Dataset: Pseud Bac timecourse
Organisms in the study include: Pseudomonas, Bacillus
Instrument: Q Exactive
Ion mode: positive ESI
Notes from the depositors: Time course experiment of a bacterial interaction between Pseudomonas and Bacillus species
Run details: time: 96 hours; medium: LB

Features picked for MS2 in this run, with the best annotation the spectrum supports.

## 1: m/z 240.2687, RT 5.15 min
mass:83.086; height:198; assignment:C6H11+
mass:97.101; height:146; assignment:C7H13+
mass:104.048; height:13
mass:111.117; height:22; assignment:C8H15+
mass:164.840; height:15
mass:240.269; height:1000; assignment:precursor
Assignment: The ion is C16H34N+. Confidence 1.00.

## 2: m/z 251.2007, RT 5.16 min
mass:85.101; height:93; assignment:C6H13+
mass:111.044; height:290; assignment:C6H7O2+
mass:123.044; height:16
mass:153.091; height:15
mass:167.107; height:641; assignment:C10H15O2+ loss of C6H12
mass:181.085; height:29
mass:195.138; height:152; assignment:C12H19O2+ loss of C4H8
mass:251.201; height:1000; assignment:precursor
Assignment: The ion is C16H27O2+. Confidence 1.00.

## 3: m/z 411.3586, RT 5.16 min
mass:84.081; height:1000; assignment:C5H10N+
mass:101.107; height:25
mass:129.102; height:536; assignment:C6H13N2O+
mass:130.087; height:328; assignment:C6H12NO2+
mass:147.113; height:225; assignment:C6H15N2O2+
mass:393.348; height:35
mass:411.358; height:697; assignment:precursor
Assignment: Ion C24H47N2O3+, likely [M+H]+ of C24H46N2O3; structure open. Likely class: Carboxylic acids and derivatives. Confidence 1.00.

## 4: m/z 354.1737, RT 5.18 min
mass:87.027; height:17; assignment:C4H7S+
mass:103.075; height:74; assignment:C5H11O2+
mass:121.917; height:17
mass:175.896; height:20
mass:176.071; height:79; assignment:C10H10NO2+
mass:186.043; height:17
mass:186.058; height:119; assignment:C8H12NO2S+
mass:190.087; height:19; assignment:C11H12NO2+
mass:208.045; height:18
mass:246.150; height:27; assignment:C15H20NO2+
mass:278.175; height:255; assignment:C16H24NO3+ loss of C2H4OS
mass:280.190; height:32; assignment:C16H26NO3+ loss of C2H2OS
mass:292.191; height:84; assignment:C17H26NO3+ loss of CH2OS
mass:296.131; height:71; assignment:C15H22NO3S+ loss of C3H6O
mass:310.149; height:105; assignment:C16H24NO3S+ loss of C2H4O
mass:322.147; height:201; assignment:C17H24NO3S+ loss of CH4O
mass:336.165; height:53
mass:354.174; height:1000; assignment:precursor
Assignment: Ion C18H28NO4S+, likely [M+H]+ of C18H27NO4S; structure open. Confidence 0.86.

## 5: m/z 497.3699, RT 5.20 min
mass:86.097; height:774; assignment:C5H12N+
mass:95.086; height:167; assignment:C7H11+
mass:137.133; height:89; assignment:C10H17+
mass:140.144; height:281; assignment:C9H18N+
mass:189.124; height:707; assignment:C8H17N2O3+
mass:211.182; height:321; assignment:C12H23N2O+
mass:239.176; height:230; assignment:C13H23N2O2+
mass:257.186; height:291; assignment:C13H25N2O3+
mass:264.233; height:688; assignment:C17H30NO+
mass:282.243; height:294; assignment:C17H32NO2+
mass:292.227; height:447; assignment:C18H30NO2+
mass:310.237; height:478; assignment:C18H32NO3+
mass:325.275; height:265; assignment:C20H37O3+
mass:353.281; height:347; assignment:C20H37N2O3+
mass:363.301; height:86; assignment:C22H39N2O2+
mass:409.308; height:219; assignment:C23H41N2O4+ loss of C3H8N2O
mass:452.348; height:1000; assignment:C25H46N3O4+ loss of CH3NO
mass:480.342; height:396; assignment:C26H46N3O5+ loss of NH3
Assignment: The ion is C26H49N4O5+. Confidence 0.99.

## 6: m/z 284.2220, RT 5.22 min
mass:97.065; height:131; assignment:C6H9O+
mass:112.112; height:40
mass:125.096; height:54; assignment:C8H13O+
mass:139.112; height:112; assignment:C9H15O+
mass:140.107; height:389; assignment:C8H14NO+
mass:170.118; height:49; assignment:C9H16NO2+
mass:182.191; height:41; assignment:C12H24N+
mass:192.175; height:40
mass:206.190; height:58; assignment:C14H24N+ loss of C2H6O3
mass:207.174; height:99; assignment:C14H23O+ loss of C2H7NO2
mass:209.190; height:950; assignment:C14H25O+ loss of C2H5NO2
mass:210.185; height:596; assignment:C13H24NO+ loss of C3H6O2
mass:224.201; height:229; assignment:C14H26NO+ loss of C2H4O2
mass:234.185; height:149; assignment:C15H24NO+ loss of CH6O2
mass:235.169; height:134; assignment:C15H23O2+ loss of CH7NO
mass:252.196; height:1000; assignment:C15H26NO2+ loss of CH4O
mass:266.212; height:101; assignment:C16H28NO2+ loss of H2O
mass:284.222; height:890; assignment:precursor
Assignment: Ion C16H30NO3+, likely [M+H]+ of C16H29NO3; structure open. Confidence 0.84.

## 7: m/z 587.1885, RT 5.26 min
mass:153.037; height:48; assignment:C8H9OS+
mass:176.017; height:71; assignment:C9H6NOS+
mass:211.043; height:48; assignment:C10H11O3S+
mass:222.022; height:1000; assignment:C10H8NO3S+
mass:259.053; height:62; assignment:C13H11N2O2S+
mass:283.063; height:109
mass:287.048; height:184
mass:305.059; height:459
mass:338.179; height:227; assignment:C18H28NO3S+
mass:541.183; height:47; assignment:C28H33N2O5S2+ loss of CH2O2
mass:587.189; height:46; assignment:precursor
Assignment: Ion C29H35N2O7S2+, likely [M+H]+ of C29H34N2O7S2; structure open. Confidence 0.94.

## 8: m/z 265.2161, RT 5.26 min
mass:85.101; height:93; assignment:C6H13+
mass:107.049; height:19
mass:111.044; height:237; assignment:C6H7O2+
mass:123.044; height:34; assignment:C7H7O2+
mass:137.060; height:12
mass:181.122; height:589; assignment:C11H17O2+ loss of C6H12
mass:195.138; height:204; assignment:C12H19O2+ loss of C5H10
mass:265.216; height:1000; assignment:precursor
Assignment: The ion is C17H29O2+. Likely class: Phenols. Confidence 1.00.

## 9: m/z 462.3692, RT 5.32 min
mass:84.081; height:23
mass:115.075; height:20
mass:125.071; height:44; assignment:C6H9N2O+
mass:209.129; height:1000; assignment:C11H17N2O2+
mass:226.155; height:705; assignment:C11H20N3O2+
mass:462.372; height:440; assignment:precursor
Assignment: Best ion formula, uncertain: C27H48N3O3+. Confidence 0.84.

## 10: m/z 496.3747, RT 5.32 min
mass:86.097; height:1000; assignment:C5H12N+
mass:112.112; height:160; assignment:C7H14N+
mass:154.159; height:257; assignment:C10H20N+
mass:158.118; height:262; assignment:C8H16NO2+
mass:181.159; height:232; assignment:C12H21O+
mass:198.185; height:41; assignment:C12H24NO+
mass:203.139; height:224; assignment:C9H19N2O3+
mass:225.196; height:149; assignment:C13H25N2O+
mass:253.191; height:96; assignment:C14H25N2O2+
mass:266.248; height:384; assignment:C17H32NO+
mass:271.201; height:141; assignment:C14H27N2O3+
mass:284.258; height:145; assignment:C17H34NO2+
mass:294.243; height:187; assignment:C18H32NO2+
mass:312.253; height:172; assignment:C18H34NO3+
mass:355.296; height:238; assignment:C20H39N2O3+
mass:383.291; height:49; assignment:C21H39N2O4+
mass:425.338; height:38
mass:468.380; height:436; assignment:C26H50N3O4+ loss of CO
Assignment: Ion C27H50N3O5+, likely [M+H]+ of C27H49N3O5; structure open. Likely class: Peptidomimetics. Confidence 1.00.
Ranked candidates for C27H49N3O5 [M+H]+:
CCCCCCCCCC1CC(=O)NC(CC(C)C)C(=O)NC(CC(C)C)C(=O)NC(C)C(=O)O1 (in silico) 14%
CCCCCCCCCC1CC(=O)NC(CC(C)C)C(=O)NC(C)C(=O)NC(CC(C)C)C(=O)O1 (in silico) 3%
none of these 83%

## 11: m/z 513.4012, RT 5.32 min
mass:86.097; height:1000; assignment:C5H12N+
mass:112.112; height:130; assignment:C7H14N+
mass:154.159; height:264; assignment:C10H20N+
mass:158.118; height:291; assignment:C8H16NO2+
mass:181.159; height:244; assignment:C12H21O+
mass:203.139; height:470; assignment:C9H19N2O3+
mass:225.196; height:182; assignment:C13H25N2O+
mass:253.191; height:105; assignment:C14H25N2O2+
mass:266.248; height:459; assignment:C17H32NO+
mass:271.202; height:173; assignment:C14H27N2O3+
mass:284.258; height:196; assignment:C17H34NO2+
mass:294.243; height:298; assignment:C18H32NO2+
mass:312.253; height:244; assignment:C18H34NO3+
mass:355.296; height:290; assignment:C20H39N2O3+
mass:383.291; height:86; assignment:C21H39N2O4+
mass:425.338; height:156; assignment:C24H45N2O4+ loss of C3H8N2O
mass:468.380; height:834; assignment:C26H50N3O4+ loss of CH3NO
mass:496.375; height:181; assignment:C27H50N3O5+ loss of NH3
Assignment: Ion C27H53N4O5+, likely [M+NH4]+ of C27H49N3O5; structure open. Likely class: Peptidomimetics. Confidence 0.99.

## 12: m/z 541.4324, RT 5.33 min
mass:86.097; height:1000; assignment:C5H12N+
mass:112.112; height:89; assignment:C7H14N+
mass:154.159; height:235; assignment:C10H20N+
mass:158.118; height:115; assignment:C8H16NO2+
mass:181.159; height:85; assignment:C12H21O+
mass:203.139; height:484; assignment:C9H19N2O3+
mass:225.196; height:224; assignment:C13H25N2O+
mass:253.193; height:114
mass:266.249; height:456; assignment:C17H32NO+
mass:271.203; height:98
mass:284.259; height:253; assignment:C17H34NO2+
mass:294.242; height:263; assignment:C18H32NO2+
mass:312.254; height:202; assignment:C18H34NO3+
mass:355.296; height:260; assignment:C20H39N2O3+
mass:383.291; height:80; assignment:C21H39N2O4+
mass:425.338; height:106; assignment:C24H45N2O4+
mass:468.380; height:945; assignment:C26H50N3O4+ loss of C3H7NO
mass:496.377; height:264
Assignment: Ion C29H57N4O5+, likely [M+NH4]+ of C29H53N3O5; structure open. Confidence 0.91.

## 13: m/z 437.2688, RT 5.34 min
mass:159.117; height:21
mass:175.148; height:29
mass:177.092; height:55; assignment:C11H13O2+
mass:177.127; height:21
mass:205.086; height:1000; assignment:C12H13O3+
mass:215.180; height:29
mass:233.190; height:912; assignment:C16H25O+
mass:437.269; height:208; assignment:precursor
Assignment: The ion is C28H37O4+. Confidence 0.91.

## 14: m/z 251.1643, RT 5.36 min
mass:83.086; height:26
mass:121.065; height:27
mass:135.080; height:22
mass:139.039; height:124; assignment:C7H7O3+
mass:149.060; height:48; assignment:C9H9O2+
mass:153.055; height:111; assignment:C8H9O3+ loss of C7H14
mass:153.091; height:24
mass:163.076; height:96; assignment:C10H11O2+ loss of C5H12O
mass:167.071; height:37
mass:181.086; height:1000; assignment:C10H13O3+ loss of C5H10
mass:195.102; height:31
mass:210.125; height:29
mass:223.133; height:332; assignment:C13H19O3+ loss of C2H4
mass:223.166; height:27
mass:251.164; height:912; assignment:precursor
Assignment: The ion is C15H23O3+. Confidence 0.99.

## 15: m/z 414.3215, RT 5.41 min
mass:84.081; height:71
mass:85.101; height:97; assignment:C6H13+
mass:89.060; height:481
mass:121.065; height:664; assignment:C8H9O+
mass:133.086; height:265
mass:147.081; height:75; assignment:C10H11O+
mass:165.091; height:290; assignment:C10H13O2+
mass:181.880; height:47
mass:201.991; height:57
mass:209.118; height:59; assignment:C12H17O3+
mass:271.154; height:1000; assignment:C14H23O5+
mass:290.351; height:55
mass:291.230; height:58
mass:397.299; height:59
Assignment: The ion is C23H44NO5+. Confidence 1.00.

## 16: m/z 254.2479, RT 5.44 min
mass:81.070; height:119; assignment:C6H9+
mass:83.086; height:459; assignment:C6H11+
mass:95.086; height:116; assignment:C7H11+
mass:97.065; height:64; assignment:C6H9O+
mass:97.101; height:354; assignment:C7H13+
mass:100.076; height:104; assignment:C5H10NO+
mass:107.086; height:89; assignment:C8H11+
mass:111.081; height:74; assignment:C7H11O+
mass:111.117; height:139; assignment:C8H15+
mass:114.092; height:69; assignment:C6H12NO+
mass:121.101; height:117; assignment:C9H13+
mass:135.117; height:146; assignment:C10H15+
mass:149.132; height:97
mass:195.113; height:71
mass:212.238; height:830; assignment:C14H30N+ loss of C2H2O
mass:219.211; height:181; assignment:C16H27+ loss of H2O + NH3
mass:237.221; height:129; assignment:C16H29O+ loss of NH3
mass:254.248; height:1000; assignment:precursor
Assignment: The ion is C16H32NO+. Confidence 0.99.

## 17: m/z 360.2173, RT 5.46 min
mass:104.053; height:21
mass:150.059; height:24
mass:230.118; height:47; assignment:C14H16NO2+
mass:243.090; height:17; assignment:C14H13NO3+•
mass:258.113; height:162; assignment:C15H16NO3+
mass:259.121; height:58; assignment:C15H17NO3+•
mass:286.145; height:21
mass:290.139; height:143; assignment:C16H20NO4+ loss of C5H10
mass:296.295; height:73
mass:300.160; height:20; assignment:C18H22NO3+ loss of C3H8O
mass:300.196; height:19; assignment:C19H26NO2+ loss of C2H4O2
mass:310.181; height:15; assignment:C20H24NO2+ loss of CH6O2
mass:314.212; height:13; assignment:C20H28NO2+ loss of CH2O2
mass:328.135; height:60
mass:328.190; height:40; assignment:C20H26NO3+ loss of CH4O
mass:329.199; height:27; assignment:C20H27NO3+•
mass:332.222; height:22; assignment:C20H30NO3+ loss of CO
mass:360.219; height:1000; assignment:precursor
Assignment: The ion is C21H30NO4+. Confidence 0.98.

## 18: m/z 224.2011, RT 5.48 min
mass:80.050; height:160; assignment:C5H6N+
mass:81.070; height:307; assignment:C6H9+
mass:82.065; height:238; assignment:C5H8N+
mass:93.070; height:125; assignment:C7H9+
mass:95.086; height:307; assignment:C7H11+
mass:108.081; height:119; assignment:C7H10N+
mass:109.089; height:204
mass:109.101; height:265; assignment:C8H13+
mass:113.964; height:719
mass:121.101; height:125; assignment:C9H13+
mass:122.097; height:836; assignment:C8H12N+
mass:123.104; height:130
mass:131.974; height:182
mass:136.112; height:132; assignment:C9H14N+ loss of C5H12O
mass:141.959; height:792
mass:159.969; height:731
mass:207.198; height:357
mass:224.201; height:1000; assignment:precursor
Assignment: Ion C14H26NO+, likely [M+H]+ of C14H25NO; structure open. Confidence 0.95.

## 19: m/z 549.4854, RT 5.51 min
mass:81.070; height:290; assignment:C6H9+
mass:83.086; height:281; assignment:C6H11+
mass:85.102; height:114; assignment:C6H13+
mass:93.071; height:47; assignment:C7H9+
mass:95.086; height:406; assignment:C7H11+
mass:97.101; height:194; assignment:C7H13+
mass:107.086; height:45; assignment:C8H11+
mass:109.101; height:246; assignment:C8H13+
mass:111.117; height:51; assignment:C8H15+
mass:117.091; height:56; assignment:C6H13O2+
mass:121.102; height:96; assignment:C9H13+
mass:123.117; height:154; assignment:C9H15+
mass:135.118; height:166; assignment:C10H15+
mass:137.132; height:43; assignment:C10H17+
mass:149.133; height:34; assignment:C11H17+
mass:237.222; height:47; assignment:C16H29O+
mass:239.237; height:35; assignment:C16H31O+
mass:549.488; height:1000; assignment:precursor
Assignment: Ion C35H65O4+, likely [M+H-H2O]+ of C35H66O5; structure open. Likely class: Glycerolipids. Confidence 0.93.

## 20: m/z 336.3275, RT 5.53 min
mass:81.070; height:940; assignment:C6H9+
mass:83.086; height:644; assignment:C6H11+
mass:90.977; height:210
mass:93.070; height:224; assignment:C7H9+
mass:95.086; height:1000; assignment:C7H11+
mass:97.101; height:530; assignment:C7H13+
mass:99.092; height:564
mass:109.101; height:683; assignment:C8H13+
mass:111.117; height:222; assignment:C8H15+
mass:119.086; height:218; assignment:C9H11+
mass:121.101; height:368; assignment:C9H13+
mass:123.117; height:345; assignment:C9H15+
mass:133.101; height:214; assignment:C10H13+
mass:135.117; height:232; assignment:C10H15+
mass:147.117; height:233; assignment:C11H15+
mass:151.097; height:223
mass:301.290; height:591; assignment:C22H37+ loss of H2O + NH3
mass:319.301; height:966; assignment:C22H39O+ loss of NH3
Assignment: Ion C22H42NO+, likely [M+H]+ of C22H41NO; structure open. Confidence 0.93.

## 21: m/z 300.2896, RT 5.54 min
mass:81.070; height:96; assignment:C6H9+
mass:83.086; height:77; assignment:C6H11+
mass:85.101; height:132; assignment:C6H13+
mass:89.060; height:24
mass:95.086; height:157; assignment:C7H11+
mass:97.101; height:60; assignment:C7H13+
mass:109.101; height:81; assignment:C8H13+
mass:123.117; height:27; assignment:C9H15+
mass:133.086; height:17
mass:239.238; height:16
mass:282.279; height:194; assignment:C18H36NO+ loss of H2O
mass:283.263; height:675; assignment:C18H35O2+ loss of NH3
mass:300.290; height:1000; assignment:precursor
Assignment: The ion is C18H38NO2+. Likely class: Organonitrogen compounds. Possibly formed in the source. Confidence 1.00.

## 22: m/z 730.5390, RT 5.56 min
mass:79.054; height:31
mass:81.070; height:172; assignment:C6H9+
mass:83.086; height:115; assignment:C6H11+
mass:93.070; height:54; assignment:C7H9+
mass:95.086; height:178; assignment:C7H11+
mass:97.101; height:89; assignment:C7H13+
mass:107.086; height:39
mass:109.101; height:90; assignment:C8H13+
mass:111.117; height:26
mass:121.101; height:93; assignment:C9H13+
mass:123.117; height:27
mass:135.117; height:83; assignment:C10H15+
mass:149.133; height:40; assignment:C11H17+
mass:184.074; height:116; assignment:C5H15NO4P+
mass:265.253; height:37
mass:294.280; height:33
mass:325.273; height:23
mass:589.520; height:1000; assignment:C38H69O4+
Assignment: The ion is C40H77NO8P+. Confidence 1.00.

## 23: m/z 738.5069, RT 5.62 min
mass:81.070; height:121; assignment:C6H9+
mass:83.086; height:85; assignment:C6H11+
mass:93.070; height:38
mass:95.086; height:134; assignment:C7H11+
mass:97.101; height:62; assignment:C7H13+
mass:109.101; height:71; assignment:C8H13+
mass:120.966; height:792
mass:121.101; height:69; assignment:C9H13+
mass:123.117; height:40
mass:135.117; height:62; assignment:C10H15+
mass:145.998; height:44; assignment:C2H6NNaO3P+
mass:164.008; height:1000; assignment:C2H8NNaO4P+
mass:413.207; height:39
mass:549.488; height:297
mass:575.504; height:245; assignment:C37H67O4+
mass:597.486; height:425; assignment:C37H66NaO4+
mass:695.463; height:210; assignment:C37H69NaO8P+ loss of C2H5N
mass:738.506; height:245; assignment:precursor
Assignment: Ion C39H74NNaO8P+, likely [M+Na]+ of C39H74NO8P; structure open. Likely class: Glycerophospholipids. Confidence 0.93.

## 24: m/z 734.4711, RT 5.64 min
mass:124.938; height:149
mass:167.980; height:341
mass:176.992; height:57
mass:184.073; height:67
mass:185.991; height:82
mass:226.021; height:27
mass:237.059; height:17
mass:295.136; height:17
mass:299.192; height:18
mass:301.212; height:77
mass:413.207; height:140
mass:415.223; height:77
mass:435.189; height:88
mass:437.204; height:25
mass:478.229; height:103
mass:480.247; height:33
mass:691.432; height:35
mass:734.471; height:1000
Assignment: Unknown.

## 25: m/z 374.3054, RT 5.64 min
mass:81.070; height:139; assignment:C6H9+
mass:93.070; height:173; assignment:C7H9+
mass:95.049; height:345; assignment:C6H7O+
mass:95.086; height:89; assignment:C7H11+
mass:105.070; height:66; assignment:C8H9+
mass:109.101; height:55; assignment:C8H13+
mass:131.086; height:75; assignment:C10H11+
mass:145.102; height:74; assignment:C11H13+
mass:187.149; height:58; assignment:C14H19+
mass:215.180; height:55; assignment:C16H23+
mass:231.175; height:73; assignment:C16H23O+
mass:299.238; height:86; assignment:C21H31O+ loss of C3H9NO
mass:315.268; height:159; assignment:C22H35O+ loss of C2H5NO
mass:316.264; height:206; assignment:C21H34NO+ loss of C3H6O
mass:339.269; height:175; assignment:C24H35O+ loss of H2O + NH3
mass:356.295; height:376; assignment:C24H38NO+ loss of H2O
mass:357.280; height:472; assignment:C24H37O2+ loss of NH3
mass:374.305; height:1000; assignment:precursor
Assignment: The ion is C24H40NO2+. Confidence 0.99.

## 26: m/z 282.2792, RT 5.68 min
mass:81.070; height:245; assignment:C6H9+
mass:83.086; height:393; assignment:C6H11+
mass:93.070; height:122; assignment:C7H9+
mass:95.085; height:270; assignment:C7H11+
mass:97.101; height:370; assignment:C7H13+
mass:100.076; height:152; assignment:C5H10NO+
mass:107.086; height:135; assignment:C8H11+
mass:109.102; height:176; assignment:C8H13+
mass:111.081; height:123; assignment:C7H11O+
mass:111.117; height:224; assignment:C8H15+
mass:114.092; height:178; assignment:C6H12NO+
mass:121.101; height:229; assignment:C9H13+
mass:125.097; height:123; assignment:C8H13O+
mass:135.117; height:229; assignment:C10H15+
mass:149.133; height:186; assignment:C11H17+
mass:247.243; height:316; assignment:C18H31+ loss of H2O + NH3
mass:265.253; height:249; assignment:C18H33O+ loss of NH3
mass:282.279; height:1000; assignment:precursor
Assignment: The ion is C18H36NO+. Confidence 1.00.

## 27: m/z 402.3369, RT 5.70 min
mass:91.054; height:24
mass:93.070; height:27
mass:121.065; height:1000; assignment:C8H9O+
mass:138.092; height:296; assignment:C8H12NO+
mass:150.059; height:33
mass:187.152; height:24
mass:283.264; height:99; assignment:C18H35O2+
mass:402.337; height:391; assignment:precursor
Assignment: Ion C26H44NO2+, likely [M+H]+ of C26H43NO2; structure open. Likely class: Phenols. Confidence 0.93.

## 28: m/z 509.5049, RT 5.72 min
mass:102.991; height:26
mass:177.790; height:23
mass:178.934; height:26
mass:197.079; height:32
mass:226.218; height:49; assignment:C14H28NO+
mass:253.265; height:243; assignment:C16H33N2+
mass:254.248; height:1000; assignment:C16H32NO+
mass:271.275; height:177; assignment:C16H35N2O+
mass:281.295; height:265; assignment:C18H37N2+
mass:282.279; height:818; assignment:C18H36NO+
mass:299.305; height:180
mass:309.326; height:28
mass:310.313; height:36
mass:509.506; height:165; assignment:precursor
Assignment: Ion C32H65N2O2+, likely [M+H]+ of C32H64N2O2; structure open. Likely class: Fatty Acyls. Confidence 0.93.
Ranked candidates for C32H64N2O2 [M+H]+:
N-[2-(tetradecanoylamino)ethyl]hexadecanamide, CCCCCCCCCCCCCCCC(=O)NCCNC(=O)CCCCCCCCCCCCC 50%
none of these 50%

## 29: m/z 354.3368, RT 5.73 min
mass:81.070; height:701; assignment:C6H9+
mass:83.086; height:943; assignment:C6H11+
mass:95.086; height:710; assignment:C7H11+
mass:97.101; height:1000; assignment:C7H13+
mass:103.075; height:574; assignment:C5H11O2+
mass:107.086; height:135; assignment:C8H11+
mass:109.101; height:471; assignment:C8H13+
mass:111.117; height:478; assignment:C8H15+
mass:121.101; height:131; assignment:C9H13+
mass:123.117; height:108; assignment:C9H15+
mass:133.101; height:229; assignment:C10H13+
mass:135.117; height:128; assignment:C10H15+
mass:147.117; height:288; assignment:C11H15+
mass:161.133; height:106; assignment:C12H17+
mass:301.290; height:236; assignment:C22H37+ loss of 2 H2O + NH3
mass:319.299; height:668; assignment:C22H39O+ loss of H2O + NH3
mass:336.328; height:131
mass:354.337; height:118; assignment:precursor
Assignment: The ion is C22H44NO2+. Confidence 0.96.
